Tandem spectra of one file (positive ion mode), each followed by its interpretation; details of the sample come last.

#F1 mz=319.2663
85.0316:17 91.0551:87[C7H7+] 93.0700:49[C7H9+] 95.0504:57 95.0865:100[C7H11+] 97.0679:18 103.0570:17 105.0705:84[C8H9+] 107.0477:22 107.0858:79[C8H11+] 109.1019:29[C8H13+] 113.0585:21 117.0696:30[C9H9+] 119.0847:54 121.0645:25[C8H9O+] 121.1007:51[C9H13+] 129.0694:20[C10H9+] 131.0847:66 133.1015:50[C10H13+] 135.0815:38[C9H11O+] 135.1181:57 143.0883:32 145.1006:49[C11H13+] 146.1063:15 147.1160:27 149.1291:21 157.0989:21 159.1186:32 161.1310:32 163.1121:21[C11H15O+] 171.1168:25[C13H15+] 175.1486:23[C13H19+] 179.1424:20 185.1328:17 199.1476:15 301.2545:14[C21H33O+ (loss of H2O)]
Result: The ion is C21H35O2+. Another ion of the same compound would help confirm this. RT = 617 s

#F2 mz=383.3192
77.0409:5 79.0557:15 81.0708:20[C6H9+] 91.0552:40[C7H7+] 93.0705:59[C7H9+] 95.0864:100[C7H11+] 96.0897:8 97.0674:6 105.0707:60[C8H9+] 107.0858:78[C8H11+] 108.0884:5 109.1017:66[C8H13+] 110.1033:7 111.0817:7[C7H11O+] 119.0854:48[C9H11+] 121.1017:92[C9H13+] 122.1035:9 123.1165:19[C9H15+] 133.1014:52[C10H13+] 135.1173:65[C10H15+] 136.1223:6 137.1329:8[C10H17+] 147.1176:41[C11H15+] 148.1221:6 149.1332:32[C11H17+] 151.1508:6 161.1330:36[C12H17+] 162.1363:6 163.1489:15[C12H19+] 175.1493:22[C13H19+] 177.1667:9 189.1643:11[C14H21+] 191.1802:16[C14H23+] 205.1946:12[C15H25+] 287.2732:12[C21H35+ (loss of C2H8O4)] 305.2858:8[C21H37O+ (loss of C2H6O3)]
Result: Ion C23H43O4+, likely [M+H]+ of C23H42O4; structure open. RT = 642 s

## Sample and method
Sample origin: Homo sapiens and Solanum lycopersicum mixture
Acquired on: maXis
Study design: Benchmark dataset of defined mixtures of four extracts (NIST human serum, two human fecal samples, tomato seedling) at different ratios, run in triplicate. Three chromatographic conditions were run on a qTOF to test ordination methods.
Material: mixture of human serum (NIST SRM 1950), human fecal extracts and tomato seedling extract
Serum percent: 0
Extract: 70/30 methanol/water, SPE Oasis HLB
Study: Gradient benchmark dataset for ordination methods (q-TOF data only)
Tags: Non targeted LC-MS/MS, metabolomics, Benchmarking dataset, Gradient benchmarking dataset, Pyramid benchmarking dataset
